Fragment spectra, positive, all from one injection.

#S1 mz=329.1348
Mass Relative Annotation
177.0503 1 C8H10NaO3+
187.0356 3
203.1057 1 C13H15O2+
229.0856 1 C14H13O3+
257.0793 2
283.0916 16 C15H16NaO4+ loss of C2H6O
284.0935 3
329.1343 100 C17H22NaO5+ precursor
Assignment: Ion C17H22NaO5+, likely [M+Na]+ of C17H22O5; structure open. Estimated probability 0.95. tR 5.4 min.
Candidates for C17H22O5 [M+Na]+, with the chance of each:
  0.36 CCOC(C)(C)C(O)Cc1c(OC)ccc2ccc(=O)oc12
  0.05 8-(2-ethoxy-3-hydroxy-3-methylbutyl)-7-methoxychromen-2-one, CCOC(Cc1c(OC)ccc2ccc(=O)oc12)C(C)(C)O
  0.59 something else

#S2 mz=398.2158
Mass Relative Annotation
81.0694 9 C6H9+
95.0782 6
137.1287 24
156.0615 7
158.0426 7 C6H8NO4+
176.0521 6 C6H10NO5+
182.0792 6 C9H12NO3+
184.0573 6 C8H10NO4+
208.0572 6 C10H10NO4+
224.1618 5 C13H22NO2+
226.0639 8
242.0650 6 C10H12NO6+
244.0783 32 C10H14NO6+
260.0745 7 C10H14NO7+
310.2014 9
312.1775 19 C16H26NO5+ loss of C4H6O2
370.2219 16 C19H32NO6+ loss of CO
371.2264 6
380.2059 14 C20H30NO6+ loss of H2O
398.2156 100 C20H32NO7+ precursor
Assignment: Ion formula C20H32NO7+; adduct and structure open. Estimated probability 0.91. tR 5.4 min.

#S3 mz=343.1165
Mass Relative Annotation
285.0736 8 C16H13O5+ loss of C3H6O
313.0692 100 C17H13O6+ loss of C2H6
314.0726 17
328.0926 9
343.1164 33 C19H19O6+ precursor
Assignment: Level 2: 6-Demethoxytangeretin | C19H18O6 | [M+H]+ | COc1ccc(-c2cc(=O)c3c(OC)cc(OC)c(OC)c3o2)cc1 A positional isomer or stereoisomer could give the same spectrum. Compound class: Phenylpropanoids and polyketides / Flavonoids. tR 5.5 min.

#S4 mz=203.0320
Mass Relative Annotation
91.0532 20
119.0473 13 C8H7O+ loss of C3O3
131.0470 18 C9H7O+ loss of C2O3
147.0421 100 C9H7O2+ loss of C2O2
148.0457 7
159.0422 9 C10H7O2+ loss of CO2
175.0367 4 C10H7O3+ loss of CO
203.0318 31 C11H7O4+ precursor
Assignment: Ion formula C11H7O4+; adduct and structure open. Class: Coumarins and derivatives. Estimated probability 1.00. tR 5.6 min.

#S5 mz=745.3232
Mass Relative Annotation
135.1148 13 C10H15+
153.1253 38 C10H17O+
203.0318 100 C11H7O4+
204.0348 11
215.0320 8 C12H7O4+
Assignment: Ion formula C42H49O12+; adduct and structure open. Class: Coumarins and derivatives. Estimated probability 1.00. tR 5.6 min.
Candidates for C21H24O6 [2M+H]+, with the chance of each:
  0.30 6',7'-Dihydroxybergamottin, CC(=CCOc1c2ccoc2cc2oc(=O)ccc12)CCC(O)C(C)(C)O
  0.28 CC(=CCOc1c2occc2cc2ccc(=O)oc12)CCC(O)C(C)(C)O
  0.42 something else

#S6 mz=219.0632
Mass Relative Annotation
90.0451 6
103.0523 9 C8H7+
105.0680 10 C8H9+
118.0399 45
119.0440 5
133.0263 4
133.0629 50 C9H9O+ loss of C3H2O3
146.0340 40
161.0573 100 C10H9O2+ loss of C2H2O2
162.0607 8
176.0451 6
189.0510 5 C11H9O3+ loss of CH2O
219.0622 17 C12H11O4+ precursor
Assignment: Level 3: related to the [M+H]+ ion of Anhydrobrazilic Acid, COc1ccc2c(=O)c(CC(=O)O)coc2c1, with -O (-15.9949 Da). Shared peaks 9, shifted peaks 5. Formula C12H10O4, [M+H]+. Suggests one oxygen fewer (a deoxy form). The link is tentative. tR 5.6 min.

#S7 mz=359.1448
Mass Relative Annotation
313.1010 22 C16H18NaO5+ loss of C2H6O
314.1077 5
359.1436 100 C18H24NaO6+ precursor
Assignment: Ion C18H24NaO6+, likely [M+Na]+ of C18H24O6; structure open. Estimated probability 0.97. tR 5.7 min.
Candidates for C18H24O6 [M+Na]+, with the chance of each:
  0.07 CCOC(C)(C)C(O)Cc1c(OC)cc(OC)c2ccc(=O)oc12
  0.04 CCOC(C)(C)C(O)Cc1c(OC)c(OC)cc2ccc(=O)oc12
  0.89 something else

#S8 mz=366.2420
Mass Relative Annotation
120.0774 4
160.1083 7
236.1451 6
282.1467 10 C18H20NO2+ loss of C6H12
297.1698 13
320.2358 22 C23H30N+ loss of CH2O2
321.2378 9
323.1866 6
366.2427 100 C24H32NO2+ precursor
Assignment: Ion C24H32NO2+, likely [M+H]+ of C24H31NO2; structure open. Estimated probability 0.91. tR 5.7 min.

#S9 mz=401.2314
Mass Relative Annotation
105.0671 14 C8H9+
109.0992 14 C8H13+
119.0832 18 C9H11+
121.1003 33 C9H13+
133.0975 14
135.1151 17 C10H15+
145.0966 17
147.1142 51 C11H15+
157.0964 13
159.1153 22 C12H15+
161.1305 22 C12H17+
169.0999 14 C13H13+
173.1309 33 C13H17+
175.1455 25 C13H19+
193.1178 15 C12H17O2+
219.1335 14 C14H19O2+
281.2233 33 C21H29+
309.2198 50 C22H29O+ loss of C2H4O4
327.2317 100 C22H31O2+ loss of C2H2O3
328.2333 18
337.2128 23 C23H29O2+ loss of CH2O2 + H2O
355.2257 58 C23H31O3+ loss of CH2O2
Assignment: Ion formula C24H33O5+; adduct and structure open. Estimated probability 1.00. tR 6.1 min.
Candidates, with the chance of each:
  0.10 CC(C)C1=CC23CCC4C(C)(C(=O)O)CCCC4(C)C2CC1C1C(=O)OC(=O)C13 as [M+H]+
  0.09 CC(C)C1=CC23CCC4C(C)(C(=O)O)CCCC4(C)C2CC1C(C(=O)O)C3C(=O)O as [M+H-H2O]+
  0.81 something else

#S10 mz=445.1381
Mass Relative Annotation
148.9953 100 C2H7NaO4P+
185.0177 9
203.0313 4
248.0403 8
283.1031 7
284.1122 8
319.1307 45
320.1311 11
337.1396 26
338.1393 8
372.2534 7
442.2296 8
445.1390 77
Assignment: Ion C21H27NaO7P+, likely [M+Na]+ of C21H27O7P; structure open. Estimated probability 0.96. tR 6.2 min.
Candidates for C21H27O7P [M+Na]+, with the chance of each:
  0.17 CCOP(=O)(O)OCC(C)=CCCC(C)=CCOc1ccc2ccc(=O)oc2c1 (in silico)
  0.83 something else

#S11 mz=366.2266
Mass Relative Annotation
166.0478 12 C8H8NO3+
276.1939 32 C17H26NO2+ loss of C3H6O3
276.2335 4
277.1973 6
292.1897 100 C17H26NO3+ loss of C3H6O2
293.1928 15
318.2073 10
320.2222 6
348.2180 11
366.2265 19 C20H32NO5+ precursor
Assignment: Ion formula C20H32NO5+; adduct and structure open. Estimated probability 0.99. tR 6.2 min.

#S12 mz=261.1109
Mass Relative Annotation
103.0528 10 C8H7+
131.0469 100 C9H7O+
132.0500 8
159.0416 15 C10H7O2+
161.0531 6
173.0569 4 C11H9O2+ loss of C4H8O2
189.0531 91 C11H9O3+ loss of C4H8O
190.0569 10
Assignment: Ion formula C15H17O4+; adduct and structure open. Class: Coumarins and derivatives. Estimated probability 1.00. tR 6.2 min.

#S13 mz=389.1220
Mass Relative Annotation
153.1255 5
197.0052 7 C8H5O6+
203.0314 35
204.0349 6
331.0780 4 C17H15O7+ loss of C3H6O
341.0638 34 C18H13O7+ loss of C2H8O
342.0683 6
356.0851 6
359.0746 100 C18H15O8+ loss of C2H6
360.0789 20
373.0894 8 C19H17O8+ loss of CH4
374.0984 9
389.1214 48 C20H21O8+ precursor
Assignment: Neutral formula C20H20O8 ([M+H]+); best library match 5-Demethylnobiletin, SMILES COc1c(OC)c(OC)c2oc(-c3ccc(OC)c(OC)c3)cc(=O)c2c1O. Compound class: Phenylpropanoids and polyketides > Flavonoids. tR 6.3 min.

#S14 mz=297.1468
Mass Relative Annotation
91.0528 9 C7H7+
93.0682 18 C7H9+
105.0687 5 C8H9+
107.0475 6 C7H7O+
107.0838 37 C8H11+
119.0467 8 C8H7O+
119.0839 5 C9H11+
135.1149 29 C10H15+
147.0429 12 C9H7O2+
163.0367 100 C9H7O3+
164.0404 6
171.0421 8 C11H7O2+
173.0582 8 C11H9O2+
175.0366 72 C10H7O3+
176.0397 7
189.0529 17 C11H9O3+
199.0368 32 C12H7O3+ loss of C7H14
201.0537 10 C12H9O3+ loss of C7H12
213.0523 20 C13H9O3+ loss of C6H12
227.0686 7 C14H11O3+ loss of C5H10
241.0831 5 C15H13O3+ loss of C4H8
255.0992 5 C16H15O3+ loss of C3H6
Assignment: Ion formula C19H21O3+; adduct and structure open. Class: Prenol lipids. Estimated probability 1.00. tR 6.4 min.

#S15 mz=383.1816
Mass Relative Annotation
177.1223 5 C10H18NaO+
185.0187 33 C9H6NaO3+
186.0219 2
221.1487 15
222.1557 6
337.1395 2 C19H22NaO4+ loss of C2H6O
383.1815 100 C21H28NaO5+ precursor
Assignment: Ion C21H28NaO5+, likely [M+Na]+ of C21H28O5; structure open. Class: Coumarins and derivatives. Estimated probability 0.99. tR 6.4 min.
Candidates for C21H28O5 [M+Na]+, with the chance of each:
  0.45 7'-O-Ethylmarmi, CCOC(C)(C)C(O)CCC(C)=CCOc1ccc2ccc(=O)oc2c1
  0.03 CCOC(CCC(C)=CCOc1ccc2ccc(=O)oc2c1)C(C)(C)O (in silico)
  0.52 something else

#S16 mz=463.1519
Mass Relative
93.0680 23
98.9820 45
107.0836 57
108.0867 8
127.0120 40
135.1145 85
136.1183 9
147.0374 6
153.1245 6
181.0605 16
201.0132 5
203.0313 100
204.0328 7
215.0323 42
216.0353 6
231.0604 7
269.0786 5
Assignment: Unknown. tR 6.5 min.

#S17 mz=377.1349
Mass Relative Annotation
147.0408 6
161.0926 7
175.1100 6 C12H15O+
176.1152 49
177.1189 7
202.0271 6
224.0057 100
225.0132 97
226.0176 10
230.9933 5
240.0190 15
242.0156 33
243.0248 12
249.0199 14
259.9937 5
267.0142 6
272.9735 5
276.9965 10
278.0037 5
290.9756 13
326.9986 10
377.1336 76 C21H22NaO5+ precursor
Assignment: Ion C21H22NaO5+, likely [M+Na]+ of C21H22O5; structure open. Class: Coumarins and derivatives. Estimated probability 0.94. tR 6.7 min.
Candidates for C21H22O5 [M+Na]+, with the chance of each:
  0.08 Epoxybergamottin, CC(=CCOc1c2ccoc2cc2oc(=O)ccc12)CCC1OC1(C)C
  0.05 Notopterol, CC(C)=CC(O)CC(C)=CCOc1c2ccoc2cc2oc(=O)ccc12
  0.05 Aurantiumal, CC(=CCOc1c2ccoc2cc2oc(=O)ccc12)CCC(C)(C)C=O
  0.05 Lansiumarin C, C=C(C)C(O)CCC(C)=CCOc1c2occc2cc2ccc(=O)oc12
  0.03 CC(=CCOc1c2occc2cc2ccc(=O)oc12)CCCC1(C)CO1
  0.74 something else

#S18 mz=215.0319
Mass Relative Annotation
103.0523 14
131.0470 100 C9H7O+ loss of C3O3
132.0506 9
159.0421 41 C10H7O2+ loss of C2O2
187.0364 30 C11H7O3+ loss of CO
215.0321 13 C12H7O4+ precursor
Assignment: Ion C12H7O4+, likely [M+H]+ of C12H6O4; structure open. Estimated probability 0.94. tR 6.7 min.
Candidates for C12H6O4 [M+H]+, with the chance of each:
  0.34 pyrano[3,2-h]chromene-2,9-dione, O=c1ccc2ccc3ccc(=O)oc3c2o1
  0.09 7-oxofuro[3,2-g]chromene-2-carbaldehyde, O=Cc1cc2cc3ccc(=O)oc3cc2o1
  0.08 4,7-dihydroxyacenaphthylene-1,2-dione, O=C1C(=O)c2cc(O)cc3cc(O)cc1c23
  0.07 3-(5-oxofuran-2-ylidene)-1-benzofuran-2-one, O=C1C=CC(=C2C(=O)Oc3ccccc32)O1
  0.04 3,7-dimethylidenefuro[2,3-f][1]benzofuran-2,6-dione, C=C1C(=O)Oc2cc3c(cc21)OC(=O)C3=C
  0.38 something else

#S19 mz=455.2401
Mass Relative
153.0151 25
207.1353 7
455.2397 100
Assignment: Ion formula C25H36NaO6+; adduct and structure open. Class: Prenol lipids. Estimated probability 0.95. tR 6.8 min.

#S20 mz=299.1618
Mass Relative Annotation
147.0422 14 C9H7O2+
175.0371 100 C10H7O3+
176.0403 12
189.0509 7 C11H9O3+
217.0814 5 C13H13O3+ loss of C6H10
229.0835 5 C14H13O3+ loss of C5H10
282.2760 4
Assignment: [M+H]+, C19H22O3, CC(C)=CCCC(C)=CCc1c(O)ccc2ccc(=O)oc12, 8-geranylumbelliferone [level 2]. Belongs to Lipids and lipid-like molecules / Prenol lipids. tR 6.9 min.

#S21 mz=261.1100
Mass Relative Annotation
103.0523 11 C8H7+
131.0474 100 C9H7O+
132.0508 7
159.0430 9 C10H7O2+
189.0524 75 C11H9O3+ loss of C4H8O
190.0549 9
Assignment: Ion formula C15H17O4+; adduct and structure open. Class: Coumarins and derivatives. Estimated probability 1.00. tR 7.1 min.

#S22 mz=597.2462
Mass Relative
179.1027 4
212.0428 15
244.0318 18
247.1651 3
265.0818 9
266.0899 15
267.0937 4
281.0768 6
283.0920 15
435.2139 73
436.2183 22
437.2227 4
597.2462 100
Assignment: Ion C34H38NaO8+, likely [M+Na]+ of C34H38O8; structure open. Class: Coumarins and derivatives. Estimated probability 0.98. tR 7.5 min.

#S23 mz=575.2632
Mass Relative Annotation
135.1149 14 C10H15+
153.1257 29 C10H17O+
163.0370 31 C9H7O3+
175.0360 6 C10H7O3+
187.0371 10 C11H7O3+
189.0526 28 C11H9O3+
201.0530 13 C12H9O3+
215.0658 4 C13H11O3+
243.0997 100 C15H15O3+
244.1036 16
261.1115 4 C15H17O4+
283.0917 7 C17H15O4+
313.1022 8 C18H17O5+
Assignment: Ion C34H39O8+, likely [M+H]+ of C34H38O8; structure open. This ion alone may not settle the call. Estimated probability 0.91. tR 7.5 min.

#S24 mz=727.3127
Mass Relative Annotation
135.1152 15 C10H15+
153.1254 29 C10H17O+
203.0317 100 C11H7O4+
204.0341 12
215.0315 10 C12H7O4+
Assignment: Ion formula C42H47O11+; adduct and structure open. Class: Coumarins and derivatives. Estimated probability 0.93. tR 8.0 min.

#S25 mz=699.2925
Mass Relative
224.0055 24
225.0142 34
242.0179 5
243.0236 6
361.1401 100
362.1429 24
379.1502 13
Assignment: Ion formula C42H44NaO8+; adduct and structure open. Class: Prenol lipids. Estimated probability 0.98. tR 8.0 min.

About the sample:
Source given for the study: food metagenome
MS platform: maXis
Preparation in this study: Ethanol extraction of food and beverage samples; C18 reversed-phase UHPLC; Bruker maXis Impact Q-TOF; positive polarity LC-MS/MS with ramped collision energies.
Extract: ethanol
Method: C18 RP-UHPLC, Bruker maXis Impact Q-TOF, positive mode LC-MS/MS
Material: food and beverage
Study: Global Foodomics dataset 3500
